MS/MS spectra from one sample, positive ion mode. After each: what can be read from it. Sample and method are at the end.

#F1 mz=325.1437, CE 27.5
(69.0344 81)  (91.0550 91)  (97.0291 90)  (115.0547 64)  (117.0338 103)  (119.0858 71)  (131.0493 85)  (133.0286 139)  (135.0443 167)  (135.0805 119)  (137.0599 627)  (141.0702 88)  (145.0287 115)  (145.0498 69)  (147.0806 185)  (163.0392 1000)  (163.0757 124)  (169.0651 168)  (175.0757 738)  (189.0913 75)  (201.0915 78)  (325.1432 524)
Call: Composition C20H21O4+; not identified further. Confidence 0.97.
Annotated peaks: 69.0344 C4H5O+; 91.0550 C7H7+; 97.0291 C5H5O2+; 115.0547 C9H7+; 117.0338 C8H5O+; 119.0858 C9H11+; 131.0493 C9H7O+; 133.0286 C8H5O2+; 135.0443 C8H7O2+; 135.0805 C9H11O+; 137.0599 C8H9O2+; 141.0702 C11H9+; 145.0287 C9H5O2+; 145.0498 C6H9O4+; 147.0806 C10H11O+; 163.0392 C9H7O3+; 163.0757 C10H11O2+; 169.0651 C12H9O+; 175.0757 C11H11O2+; 189.0913 C12H13O2+; 201.0915 C13H13O2+; 325.1432 precursor
Structure candidates for C20H22O5 [M+H-H2O]+, most likely first: COc1cc(C=CCOCC=Cc2ccc(O)c(OC)c2)ccc1O, p=16%; something else, p=84%

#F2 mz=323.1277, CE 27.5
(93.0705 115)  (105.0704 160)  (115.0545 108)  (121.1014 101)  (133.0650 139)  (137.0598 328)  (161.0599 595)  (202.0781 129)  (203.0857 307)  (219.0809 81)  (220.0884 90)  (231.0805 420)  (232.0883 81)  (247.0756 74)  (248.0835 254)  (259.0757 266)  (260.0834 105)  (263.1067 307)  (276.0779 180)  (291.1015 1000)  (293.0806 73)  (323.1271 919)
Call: Composition C20H19O4+; not identified further. Confidence 1.00.
Annotated peaks: 93.0705 C7H9+; 105.0704 C8H9+; 115.0545 C9H7+; 121.1014 C9H13+; 133.0650 C9H9O+; 137.0598 C8H9O2+; 161.0599 C10H9O2+; 202.0781 C16H10+•; 203.0857 C16H11+; 219.0809 C16H11O+; 231.0805 C17H11O+; 247.0756 C17H11O2+; 248.0835 C17H12O2+•; 259.0757 C18H11O2+; 260.0834 C18H12O2+•; 263.1067 C18H15O2+; 276.0779 C18H12O3+•; 291.1015 C19H15O3+; 293.0806 C18H13O4+; 323.1271 precursor

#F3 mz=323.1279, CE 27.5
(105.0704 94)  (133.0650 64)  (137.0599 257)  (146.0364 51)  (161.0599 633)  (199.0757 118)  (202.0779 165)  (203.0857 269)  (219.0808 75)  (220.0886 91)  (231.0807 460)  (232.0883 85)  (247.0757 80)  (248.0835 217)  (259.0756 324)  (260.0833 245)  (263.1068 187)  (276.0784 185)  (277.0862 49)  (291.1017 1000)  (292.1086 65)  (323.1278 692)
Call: Composition C20H19O4+; not identified further. Confidence 1.00.
Annotated peaks: 105.0704 C8H9+; 133.0650 C9H9O+; 137.0599 C8H9O2+; 161.0599 C10H9O2+; 199.0757 C13H11O2+; 202.0779 C16H10+•; 203.0857 C16H11+; 219.0808 C16H11O+; 231.0807 C17H11O+; 247.0757 C17H11O2+; 248.0835 C17H12O2+•; 259.0756 C18H11O2+; 260.0833 C18H12O2+•; 263.1068 C18H15O2+; 276.0784 C18H12O3+•; 277.0862 C18H13O3+; 291.1017 C19H15O3+; 323.1278 precursor

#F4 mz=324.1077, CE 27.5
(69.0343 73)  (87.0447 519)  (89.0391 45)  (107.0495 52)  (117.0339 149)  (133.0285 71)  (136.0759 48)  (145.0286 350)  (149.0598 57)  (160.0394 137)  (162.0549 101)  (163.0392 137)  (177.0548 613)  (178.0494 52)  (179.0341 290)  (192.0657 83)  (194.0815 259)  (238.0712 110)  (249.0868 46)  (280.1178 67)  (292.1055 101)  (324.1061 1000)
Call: Unknown.

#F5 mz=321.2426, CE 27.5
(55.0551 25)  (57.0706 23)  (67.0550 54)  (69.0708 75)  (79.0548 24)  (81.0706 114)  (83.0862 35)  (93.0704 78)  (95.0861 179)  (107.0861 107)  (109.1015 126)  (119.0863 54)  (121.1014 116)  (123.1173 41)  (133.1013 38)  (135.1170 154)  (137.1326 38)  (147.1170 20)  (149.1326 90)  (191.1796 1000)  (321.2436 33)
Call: Composition C20H33O3+; not identified further. Confidence 1.00.
Annotated peaks: 67.0550 C5H7+; 69.0708 C5H9+; 81.0706 C6H9+; 93.0704 C7H9+; 95.0861 C7H11+; 107.0861 C8H11+; 109.1015 C8H13+; 119.0863 C9H11+; 121.1014 C9H13+; 123.1173 C9H15+; 135.1170 C10H15+; 149.1326 C11H17+; 191.1796 C14H23+; 321.2436 precursor

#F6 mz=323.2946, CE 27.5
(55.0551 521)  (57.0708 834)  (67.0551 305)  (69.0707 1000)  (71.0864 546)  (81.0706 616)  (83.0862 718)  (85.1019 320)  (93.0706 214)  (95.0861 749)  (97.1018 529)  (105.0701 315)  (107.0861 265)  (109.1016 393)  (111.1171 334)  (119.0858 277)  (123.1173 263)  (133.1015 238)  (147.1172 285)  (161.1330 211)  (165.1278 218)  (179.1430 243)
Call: Composition C21H39O2+; not identified further. Confidence 1.00.
Annotated peaks: 55.0551 C4H7+; 57.0708 C4H9+; 67.0551 C5H7+; 69.0707 C5H9+; 71.0864 C5H11+; 81.0706 C6H9+; 83.0862 C6H11+; 85.1019 C6H13+; 93.0706 C7H9+; 95.0861 C7H11+; 97.1018 C7H13+; 105.0701 C8H9+; 107.0861 C8H11+; 109.1016 C8H13+; 111.1171 C8H15+; 119.0858 C9H11+; 123.1173 C9H15+; 133.1015 C10H13+; 147.1172 C11H15+; 161.1330 C12H17+; 165.1278 C11H17O+; 179.1430 C12H19O+

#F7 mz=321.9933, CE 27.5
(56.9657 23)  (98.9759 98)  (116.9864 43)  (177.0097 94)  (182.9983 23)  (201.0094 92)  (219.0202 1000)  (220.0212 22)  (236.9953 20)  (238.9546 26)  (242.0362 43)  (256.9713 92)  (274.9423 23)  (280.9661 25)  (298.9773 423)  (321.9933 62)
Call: Unassigned.

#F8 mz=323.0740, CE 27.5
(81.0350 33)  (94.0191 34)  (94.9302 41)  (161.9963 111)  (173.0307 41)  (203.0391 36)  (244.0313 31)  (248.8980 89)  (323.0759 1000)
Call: Not annotated.

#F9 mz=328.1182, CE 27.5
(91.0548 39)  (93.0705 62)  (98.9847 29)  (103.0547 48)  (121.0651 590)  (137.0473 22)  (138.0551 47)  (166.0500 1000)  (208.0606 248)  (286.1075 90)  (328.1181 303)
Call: Best ion formula, uncertain: C18H18NO5+. Confidence 0.70.
Annotated peaks: 93.0705 C7H9+; 103.0547 C8H7+; 121.0651 C8H9O+; 138.0551 C7H8NO2+; 166.0500 C8H8NO3+; 208.0606 C10H10NO4+; 286.1075 C16H16NO4+; 328.1181 precursor

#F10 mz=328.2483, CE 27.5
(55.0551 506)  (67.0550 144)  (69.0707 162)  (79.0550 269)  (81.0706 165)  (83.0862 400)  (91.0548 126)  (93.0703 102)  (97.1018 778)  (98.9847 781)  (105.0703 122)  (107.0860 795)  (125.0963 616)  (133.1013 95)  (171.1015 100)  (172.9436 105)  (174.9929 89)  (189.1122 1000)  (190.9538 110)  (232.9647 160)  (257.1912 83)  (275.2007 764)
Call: Composition C18H34NO4+; not identified further. Confidence 0.93.
Annotated peaks: 55.0551 C4H7+; 67.0550 C5H7+; 69.0707 C5H9+; 79.0550 C6H7+; 81.0706 C6H9+; 83.0862 C6H11+; 91.0548 C7H7+; 93.0703 C7H9+; 97.1018 C7H13+; 105.0703 C8H9+; 107.0860 C8H11+; 125.0963 C8H13O+; 133.1013 C10H13+; 171.1015 C9H15O3+; 189.1122 C9H17O4+; 257.1912 C18H25O+; 275.2007 C18H27O2+

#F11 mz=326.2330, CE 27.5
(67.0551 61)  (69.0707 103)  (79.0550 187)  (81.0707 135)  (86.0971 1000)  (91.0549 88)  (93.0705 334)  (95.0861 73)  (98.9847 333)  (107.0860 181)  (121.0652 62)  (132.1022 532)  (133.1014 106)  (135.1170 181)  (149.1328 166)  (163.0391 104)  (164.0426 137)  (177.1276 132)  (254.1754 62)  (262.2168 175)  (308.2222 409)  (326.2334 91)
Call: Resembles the [M+H]+ spectrum of JA-L-Ile (CCC=CCC1C(=O)CCC1CC(=O)NC(C(=O)O)C(C)CC, m/z 324.2169); the precursor differs by +H2. Ion C18H32NO4+, neutral C18H31NO4. The formula is firmer than the structure.
Annotated peaks: 67.0551 C5H7+; 69.0707 C5H9+; 79.0550 C6H7+; 81.0707 C6H9+; 86.0971 C5H12N+; 91.0549 C7H7+; 93.0705 C7H9+; 95.0861 C7H11+; 107.0860 C8H11+; 132.1022 C6H14NO2+; 133.1014 C10H13+; 135.1170 C10H15+; 149.1328 C11H17+; 177.1276 C12H17O+; 262.2168 C17H28NO+; 308.2222 C18H30NO3+; 326.2334 precursor

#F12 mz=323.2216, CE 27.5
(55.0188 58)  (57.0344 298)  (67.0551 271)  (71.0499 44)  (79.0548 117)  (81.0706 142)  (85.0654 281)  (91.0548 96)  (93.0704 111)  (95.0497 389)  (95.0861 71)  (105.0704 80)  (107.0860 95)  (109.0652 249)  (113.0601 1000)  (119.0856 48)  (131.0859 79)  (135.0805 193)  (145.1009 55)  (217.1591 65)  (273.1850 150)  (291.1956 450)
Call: Composition C19H31O4+; not identified further. Confidence 0.99.
Annotated peaks: 55.0188 C3H3O+; 57.0344 C3H5O+; 67.0551 C5H7+; 71.0499 C4H7O+; 79.0548 C6H7+; 81.0706 C6H9+; 85.0654 C5H9O+; 91.0548 C7H7+; 93.0704 C7H9+; 95.0497 C6H7O+; 95.0861 C7H11+; 105.0704 C8H9+; 107.0860 C8H11+; 109.0652 C7H9O+; 113.0601 C6H9O2+; 119.0856 C9H11+; 131.0859 C10H11+; 135.0805 C9H11O+; 145.1009 C11H13+; 217.1591 C15H21O+; 273.1850 C18H25O2+; 291.1956 C18H27O3+

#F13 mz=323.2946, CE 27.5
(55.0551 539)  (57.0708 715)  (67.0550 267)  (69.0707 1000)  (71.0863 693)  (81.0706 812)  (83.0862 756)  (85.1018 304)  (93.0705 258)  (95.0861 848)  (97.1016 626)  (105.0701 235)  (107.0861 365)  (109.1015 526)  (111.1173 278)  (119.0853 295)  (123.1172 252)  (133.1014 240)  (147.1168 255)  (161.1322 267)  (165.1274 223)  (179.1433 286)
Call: Composition C21H39O2+; not identified further. Confidence 1.00.
Annotated peaks: 55.0551 C4H7+; 57.0708 C4H9+; 67.0550 C5H7+; 69.0707 C5H9+; 71.0863 C5H11+; 81.0706 C6H9+; 83.0862 C6H11+; 85.1018 C6H13+; 93.0705 C7H9+; 95.0861 C7H11+; 97.1016 C7H13+; 105.0701 C8H9+; 107.0861 C8H11+; 109.1015 C8H13+; 111.1173 C8H15+; 119.0853 C9H11+; 123.1172 C9H15+; 133.1014 C10H13+; 147.1168 C11H15+; 161.1322 C12H17+; 165.1274 C11H17O+; 179.1433 C12H19O+

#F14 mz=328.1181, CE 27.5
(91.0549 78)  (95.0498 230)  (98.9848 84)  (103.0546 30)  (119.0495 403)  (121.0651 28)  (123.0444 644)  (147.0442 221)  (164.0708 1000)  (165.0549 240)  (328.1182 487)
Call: Level 3: related to the [M+H]+ ion of a known compound, O=C(Cc1ccccc1)NC(Cc1ccc(O)cc1)C(=O)O, with +CO (+27.9949 Da). Ion C18H18NO5+, neutral C18H17NO5. The scaffold is a hypothesis.
Annotated peaks: 91.0549 C7H7+; 95.0498 C6H7O+; 103.0546 C8H7+; 119.0495 C8H7O+; 121.0651 C8H9O+; 123.0444 C7H7O2+; 147.0442 C9H7O2+; 164.0708 C9H10NO2+; 165.0549 C9H9O3+; 328.1182 precursor

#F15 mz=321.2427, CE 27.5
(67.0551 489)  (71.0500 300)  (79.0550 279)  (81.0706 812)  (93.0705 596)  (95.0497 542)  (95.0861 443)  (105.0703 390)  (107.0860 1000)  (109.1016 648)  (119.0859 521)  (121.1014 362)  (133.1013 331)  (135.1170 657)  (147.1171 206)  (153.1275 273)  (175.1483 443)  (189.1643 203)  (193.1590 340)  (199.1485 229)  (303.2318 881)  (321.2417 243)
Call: Likely formula C20H32O3 ([M+H]+, ion C20H33O3+). Confidence 0.77.
Annotated peaks: 67.0551 C5H7+; 71.0500 C4H7O+; 79.0550 C6H7+; 81.0706 C6H9+; 93.0705 C7H9+; 95.0497 C6H7O+; 95.0861 C7H11+; 105.0703 C8H9+; 107.0860 C8H11+; 109.1016 C8H13+; 119.0859 C9H11+; 121.1014 C9H13+; 133.1013 C10H13+; 135.1170 C10H15+; 147.1171 C11H15+; 153.1275 C10H17O+; 175.1483 C13H19+; 189.1643 C14H21+; 193.1590 C13H21O+; 303.2318 C20H31O2+; 321.2417 precursor

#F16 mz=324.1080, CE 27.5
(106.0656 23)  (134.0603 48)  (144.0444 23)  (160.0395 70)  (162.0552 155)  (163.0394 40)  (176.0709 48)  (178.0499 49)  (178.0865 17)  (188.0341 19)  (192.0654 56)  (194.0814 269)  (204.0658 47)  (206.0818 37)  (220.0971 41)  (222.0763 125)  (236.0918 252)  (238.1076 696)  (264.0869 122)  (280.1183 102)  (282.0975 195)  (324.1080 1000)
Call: Composition C15H18NO7+; not identified further. Confidence 0.97.
Annotated peaks: 134.0603 C8H8NO+; 160.0395 C9H6NO2+; 162.0552 C9H8NO2+; 163.0394 C9H7O3+; 176.0709 C10H10NO2+; 178.0499 C9H8NO3+; 192.0654 C10H10NO3+; 194.0814 C10H12NO3+; 204.0658 C11H10NO3+; 206.0818 C11H12NO3+; 220.0971 C12H14NO3+; 222.0763 C11H12NO4+; 236.0918 C12H14NO4+; 238.1076 C12H16NO4+; 264.0869 C13H14NO5+; 280.1183 C14H18NO5+; 282.0975 C13H16NO6+; 324.1080 precursor

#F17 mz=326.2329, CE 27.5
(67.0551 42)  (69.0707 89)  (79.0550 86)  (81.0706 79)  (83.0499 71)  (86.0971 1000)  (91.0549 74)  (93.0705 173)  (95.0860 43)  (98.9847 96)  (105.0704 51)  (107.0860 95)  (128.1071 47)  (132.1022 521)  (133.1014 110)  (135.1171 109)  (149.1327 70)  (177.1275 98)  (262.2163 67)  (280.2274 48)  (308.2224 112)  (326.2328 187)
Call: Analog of JA-L-Ile (CCC=CCC1C(=O)CCC1CC(=O)NC(C(=O)O)C(C)CC); mass difference +2.0157, +H2. Ion C18H32NO4+, neutral C18H31NO4. The link is tentative.
Annotated peaks: 67.0551 C5H7+; 69.0707 C5H9+; 79.0550 C6H7+; 81.0706 C6H9+; 83.0499 C5H7O+; 86.0971 C5H12N+; 91.0549 C7H7+; 93.0705 C7H9+; 95.0860 C7H11+; 105.0704 C8H9+; 107.0860 C8H11+; 128.1071 C7H14NO+; 132.1022 C6H14NO2+; 133.1014 C10H13+; 135.1171 C10H15+; 149.1327 C11H17+; 177.1275 C12H17O+; 262.2163 C17H28NO+; 280.2274 C17H30NO2+; 308.2224 C18H30NO3+; 326.2328 precursor

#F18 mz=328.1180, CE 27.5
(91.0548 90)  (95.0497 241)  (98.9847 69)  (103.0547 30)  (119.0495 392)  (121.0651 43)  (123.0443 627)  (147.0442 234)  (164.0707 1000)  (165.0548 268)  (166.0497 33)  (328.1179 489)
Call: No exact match. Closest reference: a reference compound, O=C(Cc1ccccc1)NC(Cc1ccc(O)cc1)C(=O)O ([M+H]+ 300.1230), shifted by +27.9949 (+CO). So [M+H]+ of C18H17NO5. Treat the relationship as a lead only.
Annotated peaks: 91.0548 C7H7+; 95.0497 C6H7O+; 103.0547 C8H7+; 119.0495 C8H7O+; 121.0651 C8H9O+; 123.0443 C7H7O2+; 147.0442 C9H7O2+; 164.0707 C9H10NO2+; 165.0548 C9H9O3+; 328.1179 precursor

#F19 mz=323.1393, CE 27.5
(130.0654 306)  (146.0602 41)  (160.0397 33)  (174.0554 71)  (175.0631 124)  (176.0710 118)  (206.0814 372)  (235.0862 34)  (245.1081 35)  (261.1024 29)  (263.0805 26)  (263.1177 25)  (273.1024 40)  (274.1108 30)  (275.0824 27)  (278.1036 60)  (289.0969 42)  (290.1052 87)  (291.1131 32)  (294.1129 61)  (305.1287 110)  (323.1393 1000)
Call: Likely formula C19H18N2O3 ([M+H]+, ion C19H19N2O3+). Confidence 0.72.
Annotated peaks: 130.0654 C9H8N+; 146.0602 C9H8NO+; 160.0397 C9H6NO2+; 174.0554 C10H8NO2+; 175.0631 C10H9NO2+•; 176.0710 C10H10NO2+; 206.0814 C11H12NO3+; 245.1081 C17H13N2+; 261.1024 C17H13N2O+; 263.1177 C17H15N2O+; 273.1024 C18H13N2O+; 275.0824 C17H11N2O2+; 289.0969 C18H13N2O2+; 290.1052 C18H14N2O2+•; 291.1131 C18H15N2O2+; 294.1129 C18H16NO3+; 305.1287 C19H17N2O2+; 323.1393 precursor

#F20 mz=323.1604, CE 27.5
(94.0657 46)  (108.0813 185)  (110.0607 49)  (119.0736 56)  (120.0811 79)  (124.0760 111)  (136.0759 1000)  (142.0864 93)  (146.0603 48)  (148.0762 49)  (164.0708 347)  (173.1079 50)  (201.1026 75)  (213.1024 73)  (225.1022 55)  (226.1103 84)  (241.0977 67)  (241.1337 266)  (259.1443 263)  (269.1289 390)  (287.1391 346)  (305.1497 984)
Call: Likely formula C16H22N2O5 ([M+H]+, ion C16H23N2O5+). Confidence 0.98.
Annotated peaks: 94.0657 C6H8N+; 108.0813 C7H10N+; 110.0607 C6H8NO+; 120.0811 C8H10N+; 124.0760 C7H10NO+; 136.0759 C8H10NO+; 142.0864 C7H12NO2+; 146.0603 C9H8NO+; 148.0762 C9H10NO+; 164.0708 C9H10NO2+; 173.1079 C11H13N2+; 201.1026 C12H13N2O+; 213.1024 C13H13N2O+; 225.1022 C14H13N2O+; 241.0977 C14H13N2O2+; 241.1337 C15H17N2O+; 259.1443 C15H19N2O2+; 269.1289 C16H17N2O2+; 287.1391 C16H19N2O3+; 305.1497 C16H21N2O4+

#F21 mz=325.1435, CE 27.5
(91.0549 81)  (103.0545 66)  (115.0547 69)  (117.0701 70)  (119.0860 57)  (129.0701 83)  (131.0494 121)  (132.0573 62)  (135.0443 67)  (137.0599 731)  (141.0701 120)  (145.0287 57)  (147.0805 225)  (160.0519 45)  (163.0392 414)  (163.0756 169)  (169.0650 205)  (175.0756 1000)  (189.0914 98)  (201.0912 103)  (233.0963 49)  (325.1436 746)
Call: Composition C20H21O4+; not identified further. Confidence 0.99.
Annotated peaks: 91.0549 C7H7+; 103.0545 C8H7+; 115.0547 C9H7+; 117.0701 C9H9+; 119.0860 C9H11+; 129.0701 C10H9+; 131.0494 C9H7O+; 135.0443 C8H7O2+; 137.0599 C8H9O2+; 141.0701 C11H9+; 145.0287 C9H5O2+; 147.0805 C10H11O+; 163.0392 C9H7O3+; 163.0756 C10H11O2+; 169.0650 C12H9O+; 175.0756 C11H11O2+; 189.0914 C12H13O2+; 201.0912 C13H13O2+; 233.0963 C17H13O+; 325.1436 precursor

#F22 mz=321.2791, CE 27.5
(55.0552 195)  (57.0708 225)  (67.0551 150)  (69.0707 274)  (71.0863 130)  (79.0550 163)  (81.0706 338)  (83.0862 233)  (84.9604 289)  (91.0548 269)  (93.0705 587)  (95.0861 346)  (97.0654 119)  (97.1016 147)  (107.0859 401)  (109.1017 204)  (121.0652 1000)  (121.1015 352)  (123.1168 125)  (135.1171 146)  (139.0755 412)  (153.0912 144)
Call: Composition C21H37O2+; not identified further. Confidence 0.99.
Annotated peaks: 55.0552 C4H7+; 57.0708 C4H9+; 67.0551 C5H7+; 69.0707 C5H9+; 71.0863 C5H11+; 79.0550 C6H7+; 81.0706 C6H9+; 83.0862 C6H11+; 91.0548 C7H7+; 93.0705 C7H9+; 95.0861 C7H11+; 97.0654 C6H9O+; 97.1016 C7H13+; 107.0859 C8H11+; 109.1017 C8H13+; 121.0652 C8H9O+; 121.1015 C9H13+; 123.1168 C9H15+; 135.1171 C10H15+; 139.0755 C8H11O2+; 153.0912 C9H13O2+

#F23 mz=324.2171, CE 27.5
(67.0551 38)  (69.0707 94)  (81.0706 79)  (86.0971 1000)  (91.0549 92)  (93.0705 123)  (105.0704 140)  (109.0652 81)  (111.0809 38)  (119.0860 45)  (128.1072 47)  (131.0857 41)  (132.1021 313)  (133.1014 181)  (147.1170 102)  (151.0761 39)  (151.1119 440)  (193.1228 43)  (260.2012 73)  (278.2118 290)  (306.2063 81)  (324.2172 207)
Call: Putatively JA-L-Ile (C18H29NO4, [M+H]+): CCC=CCC1C(=O)CCC1CC(=O)NC(C(=O)O)C(C)CC Regioisomers cannot be ruled out by MS2.
Annotated peaks: 67.0551 C5H7+; 69.0707 C5H9+; 81.0706 C6H9+; 86.0971 C5H12N+; 91.0549 C7H7+; 93.0705 C7H9+; 105.0704 C8H9+; 109.0652 C7H9O+; 111.0809 C7H11O+; 119.0860 C9H11+; 128.1072 C7H14NO+; 131.0857 C10H11+; 132.1021 C6H14NO2+; 133.1014 C10H13+; 147.1170 C11H15+; 151.1119 C10H15O+; 193.1228 C12H17O2+; 260.2012 C17H26NO+; 278.2118 C17H28NO2+; 306.2063 C18H28NO3+; 324.2172 precursor

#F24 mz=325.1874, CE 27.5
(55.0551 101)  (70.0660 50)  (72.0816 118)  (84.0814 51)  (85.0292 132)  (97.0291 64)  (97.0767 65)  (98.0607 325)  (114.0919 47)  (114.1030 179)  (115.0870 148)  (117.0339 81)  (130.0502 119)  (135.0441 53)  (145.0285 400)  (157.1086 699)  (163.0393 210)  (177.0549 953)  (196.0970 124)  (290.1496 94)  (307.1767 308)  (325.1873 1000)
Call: Likely formula C15H24N4O4 ([M+H]+, ion C15H25N4O4+). Confidence 0.97.
Annotated peaks: 55.0551 C4H7+; 70.0660 C4H8N+; 72.0816 C4H10N+; 84.0814 C5H10N+; 85.0292 C4H5O2+; 97.0291 C5H5O2+; 97.0767 C5H9N2+; 98.0607 C5H8NO+; 114.0919 C6H12NO+; 114.1030 C5H12N3+; 115.0870 C5H11N2O+; 117.0339 C8H5O+; 130.0502 C5H8NO3+; 135.0441 C8H7O2+; 145.0285 C9H5O2+; 157.1086 C6H13N4O+; 163.0393 C9H7O3+; 177.0549 C10H9O3+; 196.0970 C10H14NO3+; 290.1496 C15H20N3O3+; 307.1767 C15H23N4O3+; 325.1873 precursor
Structure candidates for C15H24N4O4 [M+H]+, most likely first: COc1cc(C(O)CC(=O)NCCCCNC(=N)N)ccc1O (in silico), p=19%; something else, p=81%

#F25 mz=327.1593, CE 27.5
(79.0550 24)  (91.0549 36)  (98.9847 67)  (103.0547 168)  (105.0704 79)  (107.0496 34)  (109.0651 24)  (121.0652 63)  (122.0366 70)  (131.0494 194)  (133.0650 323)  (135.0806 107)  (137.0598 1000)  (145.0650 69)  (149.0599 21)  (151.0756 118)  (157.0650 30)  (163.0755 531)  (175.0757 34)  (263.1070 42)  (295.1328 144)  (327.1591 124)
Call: Composition C20H23O4+; not identified further. Confidence 1.00.
Annotated peaks: 103.0547 C8H7+; 105.0704 C8H9+; 121.0652 C8H9O+; 131.0494 C9H7O+; 133.0650 C9H9O+; 135.0806 C9H11O+; 137.0598 C8H9O2+; 145.0650 C10H9O+; 151.0756 C9H11O2+; 163.0755 C10H11O2+; 263.1070 C18H15O2+; 295.1328 C19H19O3+; 327.1591 precursor
Structure candidates, most likely first: Secoisolariciresinol, COc1cc(CC(CO)C(CO)Cc2ccc(O)c(OC)c2)ccc1O as [M+H-2H2O]+, p=30%; COc1ccc2c(c1)CC(C1COc3ccc(OC)cc3C1)CO2 as [M+H]+, p=3%; something else, p=67%

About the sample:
Study organism: Osmanthus fragrans
Mass spectrometer: Q Exactive
Data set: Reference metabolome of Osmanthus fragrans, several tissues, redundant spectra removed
